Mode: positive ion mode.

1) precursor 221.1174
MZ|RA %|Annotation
83.0492|15|C5H7O+
85.0285|39|C4H5O2+
105.0699|7|C8H9+
119.0855|7|C9H11+
133.1010|8|
137.0960|27|C9H13O+ (loss of C4H4O2)
147.1167|8|C11H15+ (loss of C2H2O3)
161.0960|100|C11H13O+ (loss of C2H4O2)
163.0752|15|C10H11O2+ (loss of C3H6O)
165.0545|56|C9H9O3+ (loss of C4H8)
175.1116|6|C12H15O+ (loss of CH2O2)
180.0961|7|
203.1064|54|C13H15O2+ (loss of H2O)
221.1171|24|precursor
Result: The ion is C13H17O3+. (p = 1.00). Eluted at 6.6 min.

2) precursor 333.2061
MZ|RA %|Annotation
109.0284|18|C6H5O2+
135.0803|22|C9H11O+
187.1115|23|C13H15O+
213.1272|21|C15H17O+
215.1430|21|C15H19O+
227.1173|25|
269.1276|34|
269.1898|100|C19H25O+ (loss of CH2O2 + H2O)
273.1847|83|C18H25O2+ (loss of C2H4O2)
287.1373|30|
297.1847|17|C20H25O2+ (loss of 2 H2O)
301.1186|39|
315.1956|50|C20H27O3+ (loss of H2O)
333.2083|47|precursor
Result: The ion is C20H29O4+. (p = 0.99). Eluted at 6.4 min.

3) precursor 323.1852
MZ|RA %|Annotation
81.0700|15|C6H9+
85.0285|37|C4H5O2+
99.0440|20|C5H7O2+
109.0647|15|C7H9O+
109.1011|16|C8H13+
121.1011|17|
123.1167|56|C9H15+
151.0753|26|C9H11O2+
189.1271|16|C13H17O+
207.1377|32|C13H19O2+
235.1328|95|C14H19O3+ (loss of C4H8O2)
287.1638|16|C18H23O3+ (loss of 2 H2O)
305.1741|25|C18H25O4+ (loss of H2O)
323.1837|100|precursor
Result: The ion is C18H27O5+. (p = 0.97). Eluted at 6.7 min.

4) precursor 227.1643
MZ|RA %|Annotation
85.0648|4|C5H9O+
93.0698|6|C7H9+
107.0855|9|C8H11+
109.1011|100|C8H13+
121.1010|12|
127.1116|17|C8H15O+
133.1010|17|
135.0802|4|
147.1167|4|
149.1324|21|C11H17+ (loss of C2H6O3)
151.1116|4|C10H15O+ (loss of C3H8O2)
173.1324|11|C13H17+ (loss of 3 H2O)
191.1428|15|C13H19O+ (loss of 2 H2O)
209.1534|6|C13H21O2+ (loss of H2O)
Result: Ion C13H23O3+, likely [M+H]+ of C13H22O3; structure open. (p = 0.92). Eluted at 6.7 min.

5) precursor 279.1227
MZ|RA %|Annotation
99.0440|22|
119.0854|24|C9H11+
145.1010|25|C11H13+
159.1167|61|C12H15+
171.1167|39|C13H15+
173.0960|21|C12H13O+
187.1115|38|C13H15O+ (loss of C2H4O4)
189.1272|100|C13H17O+ (loss of C2H2O4)
215.1066|73|C14H15O2+ (loss of CH2O2 + H2O)
233.1170|42|C14H17O3+ (loss of CH2O2)
243.1016|22|C15H15O3+ (loss of 2 H2O)
261.1122|47|C15H17O4+ (loss of H2O)
261.1485|24|
279.1231|53|precursor
Result: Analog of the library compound (CC1C(=O)OC2C1CCC1(C)C(=O)C(=O)C(O)C(C)C21); mass difference -2.0157, -H2. Formula C15H18O5, [M+H]+. The link is tentative. Eluted at 6.7 min.

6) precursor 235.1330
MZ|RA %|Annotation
105.0698|36|C8H9+
107.0855|57|C8H11+
119.0855|37|C9H11+
123.0804|93|C8H11O+
137.0596|33|C8H9O2+ (loss of C6H10O)
138.1038|61|
149.0960|51|C10H13O+ (loss of C4H6O2)
151.0753|82|C9H11O2+ (loss of C5H8O)
175.0752|36|C11H11O2+ (loss of C3H8O)
175.1116|83|C12H15O+ (loss of C2H4O2)
189.1272|100|C13H17O+ (loss of CH2O2)
193.1217|33|C12H17O2+ (loss of C2H2O)
217.1223|62|C14H17O2+ (loss of H2O)
235.1329|95|precursor
Result: The ion is C14H19O3+. (p = 1.00). Eluted at 6.6 min.

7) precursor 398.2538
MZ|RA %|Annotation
95.0854|30|C7H11+
101.0596|17|C5H9O2+
107.0854|16|C8H11+
109.0647|15|C7H9O+
109.1011|11|C8H13+
121.1010|19|
123.0803|29|C8H11O+
145.1010|16|C11H13+
151.0752|43|C9H11O2+
161.0959|10|C11H13O+
163.1116|100|C11H15O+
173.0960|13|C12H13O+
191.1064|30|C12H15O2+
363.1808|12|
Result: Ion C21H36NO6+, likely [M+NH4]+ of C21H32O6; structure open. (p = 0.92). Eluted at 6.6 min.

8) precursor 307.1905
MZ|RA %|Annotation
83.0492|31|C5H7O+
85.0648|48|C5H9O+
99.0439|33|C5H7O2+
107.0855|48|C8H11+
109.0647|44|C7H9O+
123.0803|49|C8H11O+
149.0960|43|C10H13O+
151.0753|38|C9H11O2+
165.1272|34|C11H17O+
205.1220|31|C13H17O2+
261.1477|33|C16H21O3+ (loss of C2H6O)
289.1438|45|
289.1796|54|C18H25O3+ (loss of H2O)
307.1903|100|precursor
Result: The ion is C18H27O4+. (p = 0.97). Eluted at 6.5 min.

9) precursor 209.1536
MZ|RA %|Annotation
95.0854|6|C7H11+
107.0854|9|C8H11+
109.0647|100|C7H9O+
109.1010|18|C8H13+
121.1010|6|
123.0803|12|C8H11O+ (loss of C5H10O)
131.0854|10|C10H11+ (loss of C3H10O2)
133.1010|6|
135.0802|38|C9H11O+ (loss of C4H10O)
149.0959|9|C10H13O+ (loss of C3H8O)
153.0908|6|C9H13O2+ (loss of C4H8)
173.1323|14|C13H17+ (loss of 2 H2O)
191.1427|34|C13H19O+ (loss of H2O)
209.1531|12|precursor
Result: Ion C13H21O2+, likely [M+H]+ of C13H20O2; structure open. (p = 0.84). Eluted at 6.5 min.

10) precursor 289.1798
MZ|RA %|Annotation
85.0648|77|C5H9O+
113.0596|67|C6H9O2+
144.0806|74|
147.0803|24|C10H11O+
185.1323|21|C14H17+
187.1115|28|C13H15O+
189.1271|51|C13H17O+
205.1222|35|C13H17O2+ (loss of C5H8O)
213.1272|42|C15H17O+ (loss of C3H8O2)
229.1583|22|C16H21O+ (loss of C2H4O2)
231.1379|27|C15H19O2+ (loss of C3H6O)
247.1691|22|C16H23O2+ (loss of C2H2O)
271.1682|100|C18H23O2+ (loss of H2O)
289.1783|54|precursor
Result: The ion is C18H25O3+. (p = 0.99) Co-elutes with scan 8, which gives this ion as a fragment: possibly formed in the source. Eluted at 6.5 min.

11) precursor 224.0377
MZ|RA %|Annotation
86.9899|5|C3H3OS+
105.0004|5|C3H5O2S+
120.0442|77|C7H6NO+
136.1118|2|
164.1066|9|
178.0318|48|C9H8NOS+ (loss of CH2O2)
192.1015|3|
192.1743|2|
206.1536|2|
224.0374|100|precursor
Result: Best structure, with high confidence: Dihydroaeruginoic acid, O=C(O)C1CSC(c2ccccc2O)=N1 (C10H9NO3S, [M+H]+). Likely class: Carboxylic acids and derivatives. (p = 0.91). Eluted at 6.7 min.
Candidates for C10H9NO3S [M+H]+, with the chance of each: 0.91 Dihydroaeruginoic acid, O=C(O)C1CSC(c2ccccc2O)=N1 | 0.09 none of these

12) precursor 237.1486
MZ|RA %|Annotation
93.0698|3|C7H9+
99.0439|3|C5H7O2+
109.0646|4|C7H9O+
121.0646|5|C8H9O+
131.0853|3|C10H11+
135.0802|4|C9H11O+
137.0595|5|C8H9O2+
139.0751|3|C8H11O2+ (loss of C6H10O)
159.1166|24|C12H15+ (loss of C2H6O3)
163.0751|8|C10H11O2+ (loss of C4H10O)
177.1271|8|C12H17O+ (loss of C2H4O2)
181.0856|15|C10H13O3+ (loss of C4H8)
219.1377|9|C14H19O2+ (loss of H2O)
237.1482|100|precursor
Result: Ion C14H21O3+, likely [M+H]+ of C14H20O3; structure open. (p = 0.90). Eluted at 6.7 min.

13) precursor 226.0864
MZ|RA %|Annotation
98.0964|23|
119.0855|3|
131.0854|5|
153.0698|5|C12H9+ (loss of C2H3NO2)
173.1324|18|
180.0807|100|C13H10N+ (loss of CH2O2)
191.1429|29|
198.0912|24|C13H12NO+ (loss of CO)
208.2059|15|
226.0863|46|precursor
Result: Ion C14H12NO2+, likely [M+H]+ of C14H11NO2; structure open. (p = 0.91). Eluted at 6.4 min.
Candidates for C14H11NO2 [M+H]+, with the chance of each: 0.43 6-[(E)-2-phenylethenyl]pyridine-2-carboxylic acid, O=C(O)c1cccc(C=Cc2ccccc2)n1 | 0.05 5-[(E)-2-phenylethenyl]pyridine-2-carboxylic acid, O=C(O)c1ccc(C=Cc2ccccc2)cn1 | 0.52 none of these

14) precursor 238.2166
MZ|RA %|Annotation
81.0700|24|C6H9+
83.0856|1|
84.0808|1|
85.0648|2|C5H9O+
97.1011|2|C7H13+
98.0964|22|C6H12N+
123.1167|48|C9H15+
141.1272|7|C9H17O+ (loss of C6H11N)
160.1202|2|
220.1395|1|
221.1170|2|
238.2164|100|precursor
Result: The ion is C15H28NO+. (p = 0.99). Eluted at 6.7 min.

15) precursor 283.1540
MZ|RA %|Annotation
81.0700|20|C6H9+
95.0854|39|C7H11+
107.0854|34|C8H11+
113.0959|27|C7H13O+
123.0803|23|C8H11O+
125.0960|100|C8H13O+
155.1064|23|C9H15O2+
163.1116|20|C11H15O+
181.0858|29|C10H13O3+
205.1222|28|C13H17O2+ (loss of C2H6O3)
219.1377|23|C14H19O2+ (loss of CH2O2 + H2O)
223.1320|37|C13H19O3+ (loss of C2H4O2)
265.1433|35|C15H21O4+ (loss of H2O)
265.1798|30|
Result: Ion C15H23O5+, likely [M+H]+ of C15H22O5; structure open. (p = 0.92). Eluted at 6.6 min.

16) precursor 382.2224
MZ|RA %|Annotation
95.0855|38|C7H11+
97.0648|14|C6H9O+
99.0440|12|C5H7O2+
109.0647|15|C7H9O+
123.0803|42|C8H11O+
127.0389|19|C6H7O3+
151.0753|100|C9H11O2+
163.1116|17|C11H15O+
173.0960|16|C12H13O+
179.1065|18|C11H15O2+
191.1064|17|C12H15O2+
197.1169|25|C11H17O3+
329.1749|12|C20H25O4+ (loss of 2 H2O + NH3)
347.1860|12|C20H27O5+ (loss of H2O + NH3)
Result: The ion is C20H32NO6+. (p = 1.00). Eluted at 6.5 min.

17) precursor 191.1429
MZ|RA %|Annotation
105.0698|13|C8H9+ (loss of C5H10O)
107.0855|19|C8H11+ (loss of C5H8O)
109.0648|100|C7H9O+ (loss of C6H10)
109.1011|68|C8H13+ (loss of C5H6O)
121.1011|13|
123.0803|12|C8H11O+ (loss of C5H8)
131.0854|36|C10H11+ (loss of C3H8O)
133.1010|27|
135.0803|86|C9H11O+ (loss of C4H8)
145.1010|17|C11H13+ (loss of C2H6O)
149.0960|15|C10H13O+ (loss of C3H6)
173.0596|19|
173.1324|51|C13H17+ (loss of H2O)
191.1428|89|precursor
Result: The ion is C13H19O+. (p = 1.00). Eluted at 6.5 min.

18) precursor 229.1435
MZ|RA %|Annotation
81.0699|8|C6H9+
83.0856|5|C6H11+
95.0854|8|C7H11+
103.0389|5|C4H7O3+
109.1011|100|C8H13+
111.0803|5|C7H11O+
119.0854|10|C9H11+
137.0959|6|C9H13O+ (loss of C3H8O3)
151.1116|14|C10H15O+ (loss of C2H6O3)
155.1064|12|C9H15O2+ (loss of C3H6O2)
173.1171|30|C9H17O3+ (loss of C3H4O)
183.1378|9|C11H19O2+ (loss of CH2O2)
211.1324|9|C12H19O3+ (loss of H2O)
229.1432|45|precursor
Result: Ion C12H21O4+, likely [M+H]+ of C12H20O4; structure open. (p = 0.81). Eluted at 6.6 min.

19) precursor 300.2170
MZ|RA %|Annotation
85.0285|100|C4H5O2+
97.0647|8|C6H9O+
99.0440|11|C5H7O2+
125.0596|20|C7H9O2+
139.1116|12|C9H15O+
155.1065|19|C9H15O2+
157.0495|8|C7H9O4+
159.0474|12|
162.0910|9|C10H12NO+
241.1432|26|C13H21O4+ (loss of C3H9N)
265.1445|11|
265.1807|7|
283.1539|8|
300.2197|49|precursor
Result: Lipid: CAR 9:1 (C16H29NO4, [M+H]+). Double-bond position and branching are not determined. Eluted at 6.6 min.

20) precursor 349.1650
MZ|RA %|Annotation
95.0491|35|C6H7O+
107.0854|37|C8H11+
109.0648|38|C7H9O+
119.0855|37|C9H11+
121.1011|58|
243.1371|33|C16H19O2+
285.1486|43|C18H21O3+ (loss of CH2O2 + H2O)
299.1025|49|
303.1590|44|C18H23O4+ (loss of CH2O2)
313.1797|35|
317.1123|35|
331.1534|64|C19H23O5+ (loss of H2O)
331.1909|52|
349.1629|100|precursor
Result: The ion is C19H25O6+. (p = 0.96). Eluted at 6.5 min.

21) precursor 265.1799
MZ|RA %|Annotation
107.0854|15|C8H11+
121.1010|10|
135.0803|10|C9H11O+
135.1166|10|C10H15+
145.1011|18|C11H13+
149.0960|22|C10H13O+
159.1167|14|C12H15+
163.1116|27|C11H15O+
191.1063|10|C12H15O2+ (loss of C4H10O)
209.1168|15|C12H17O3+ (loss of C4H8)
219.1741|24|C15H23O+ (loss of CH2O2)
247.1329|11|
247.1693|26|C16H23O2+ (loss of H2O)
265.1798|100|precursor
Result: The ion is C16H25O3+. (p = 1.00). Eluted at 6.7 min.

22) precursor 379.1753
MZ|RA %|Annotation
95.0492|32|C6H7O+
107.0855|35|C8H11+
109.0647|42|C7H9O+
119.0855|34|C9H11+
123.0804|35|C8H11O+
135.0804|33|C9H11O+
145.1011|35|C11H13+
149.0959|33|C10H13O+
161.0961|35|C11H13O+
315.1590|48|C19H23O4+ (loss of CH2O2 + H2O)
333.1694|41|C19H25O5+ (loss of CH2O2)
343.1534|42|C20H23O5+ (loss of 2 H2O)
361.1639|84|C20H25O6+ (loss of H2O)
379.1728|100|precursor
Result: Ion C20H27O7+, likely [M+H]+ of C20H26O7; structure open. (p = 0.93). Eluted at 6.6 min.

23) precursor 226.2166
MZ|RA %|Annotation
81.0700|2|
98.0964|56|C6H12N+
99.0439|2|
100.0474|1|
109.1011|3|C8H13+
110.0964|1|
110.1045|5|
180.0807|1|
180.1377|2|
184.1413|2|
208.1422|1|
208.2059|36|C14H26N+ (loss of H2O)
226.2164|100|precursor
Result: Ion C14H28NO+, likely [M+H]+ of C14H27NO; structure open. (p = 0.95). Eluted at 6.6 min.
Candidates for C14H27NO [M+H]+, with the chance of each: 0.21 1-(azepan-2-yl)octan-1-one, CCCCCCCC(=O)C1CCCCCN1 | 0.20 Koreenceine C, CCCCCCCC(O)CC1=NCCCC1 | 0.04 2-(6-methylpiperidin-2-yl)cyclooctan-1-ol, CC1CCCC(C2CCCCCCC2O)N1 | 0.55 none of these

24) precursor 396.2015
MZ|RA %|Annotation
107.0855|14|C8H11+
269.1536|17|C18H21O2+
273.1483|18|C17H21O3+
287.1642|19|C18H23O3+
297.1485|27|C19H21O3+ (loss of CH9NO4)
301.1432|18|C18H21O4+ (loss of C2H9NO3)
315.1588|50|C19H23O4+ (loss of CH7NO3)
325.1438|16|C20H21O4+ (loss of H9NO3)
333.1696|43|C19H25O5+ (loss of CH5NO2)
343.1539|54|C20H23O5+ (loss of 2 H2O + NH3)
361.1266|17|
361.1644|100|C20H25O6+ (loss of H2O + NH3)
379.1364|15|
379.1752|60|C20H27O7+ (loss of NH3)
Result: Ion C20H30NO7+, likely [M+NH4]+ of C20H26O7; structure open. (p = 0.95). Eluted at 6.4 min.

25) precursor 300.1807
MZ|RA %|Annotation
85.0285|26|C4H5O2+
107.0855|18|C8H11+
113.0596|9|C6H9O2+
113.0960|9|C7H13O+
125.0960|13|C8H13O+
155.1066|35|C9H15O2+
181.0859|21|C10H13O3+
181.1218|10|C11H17O2+
205.1223|9|C13H17O2+ (loss of C2H9NO3)
207.1014|10|C12H15O3+ (loss of C3H11NO2)
223.1329|34|C13H19O3+ (loss of C2H7NO2)
225.1121|24|C12H17O4+ (loss of C3H9NO)
265.1434|42|C15H21O4+ (loss of H2O + NH3)
283.1539|100|C15H23O5+ (loss of NH3)
Result: Ion C15H26NO5+, likely [M+NH4]+ of C15H22O5; structure open. (p = 0.97). Eluted at 6.6 min.

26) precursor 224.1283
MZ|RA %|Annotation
96.0807|2|
105.0334|5|C7H5O+
119.0854|3|
121.1010|3|
136.1119|18|C9H14N+ (loss of C3H4O3)
138.0912|15|C8H12NO+ (loss of C4H6O2)
164.1068|100|C10H14NO+ (loss of C2H4O2)
178.1218|3|
189.1272|4|
192.1015|7|C11H14NO2+ (loss of CH4O)
206.1901|7|
224.1276|19|precursor
Result: The ion is C12H18NO3+. (p = 1.00). Eluted at 6.5 min.

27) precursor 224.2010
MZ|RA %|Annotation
81.0698|1|
95.0855|1|
96.0802|1|
108.0802|2|C7H10N+
120.0443|6|
164.1066|20|
178.0320|3|
178.1227|1|
180.1745|5|C12H22N+ (loss of C2H4O)
192.1014|2|
192.1743|1|C13H22N+ (loss of CH4O)
206.1162|6|
206.1902|33|C14H24N+ (loss of H2O)
224.2008|100|precursor
Result: The ion is C14H26NO+. (p = 1.00). Eluted at 6.6 min.

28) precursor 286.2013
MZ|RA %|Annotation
95.0855|22|C7H11+
101.0597|60|C5H9O2+
105.0699|27|C8H9+
107.0855|60|C8H11+
123.1167|38|C9H15+
127.0752|21|C7H11O2+
129.0545|36|C6H9O3+
139.0753|23|C8H11O2+
173.1324|37|C13H17+
197.1323|54|C15H17+ (loss of H11NO4)
215.1431|51|C15H19O+ (loss of H9NO3)
233.1536|100|C15H21O2+ (loss of 2 H2O + NH3)
251.1641|90|C15H23O3+ (loss of H2O + NH3)
269.1745|33|C15H25O4+ (loss of NH3)
Result: The ion is C15H28NO4+. (p = 1.00). Eluted at 6.6 min.

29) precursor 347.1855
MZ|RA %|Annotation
93.0698|18|C7H9+
107.0855|20|C8H11+
109.0648|23|C7H9O+
119.0855|18|C9H11+
135.0803|18|C9H11O+
283.1339|18|
283.1694|23|C19H23O2+ (loss of CH2O2 + H2O)
287.1330|19|
301.1438|23|C18H21O4+ (loss of C2H6O)
301.1803|18|C19H25O3+ (loss of CH2O2)
311.1639|20|C20H23O3+ (loss of 2 H2O)
329.1387|32|
329.1753|43|C20H25O4+ (loss of H2O)
347.1859|100|precursor
Result: The ion is C20H27O5+. (p = 1.00). Eluted at 6.5 min.

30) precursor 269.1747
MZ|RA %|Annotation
95.0855|29|C7H11+
101.0597|69|C5H9O2+
105.0698|37|C8H9+
107.0855|70|C8H11+
123.1167|33|C9H15+
129.0545|34|C6H9O3+
139.0752|29|C8H11O2+
165.0909|100|C10H13O2+
173.1324|42|C13H17+ (loss of C2H8O4)
197.1323|51|C15H17+ (loss of H8O4)
215.1429|47|C15H19O+ (loss of 3 H2O)
233.1178|40|
233.1534|92|C15H21O2+ (loss of 2 H2O)
251.1641|73|C15H23O3+ (loss of H2O)
Result: The ion is C15H25O4+. (p = 0.98). Eluted at 6.6 min.

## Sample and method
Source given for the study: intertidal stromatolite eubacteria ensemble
Instrument: Q Exactive
Study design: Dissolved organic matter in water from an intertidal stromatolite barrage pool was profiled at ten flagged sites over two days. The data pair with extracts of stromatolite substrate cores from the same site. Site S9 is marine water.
Run details: site: S8; material: pool water (dissolved organic matter); setting: stromatolite barrage pool; method: C18 reverse phase, positive ESI, Q Exactive
Study: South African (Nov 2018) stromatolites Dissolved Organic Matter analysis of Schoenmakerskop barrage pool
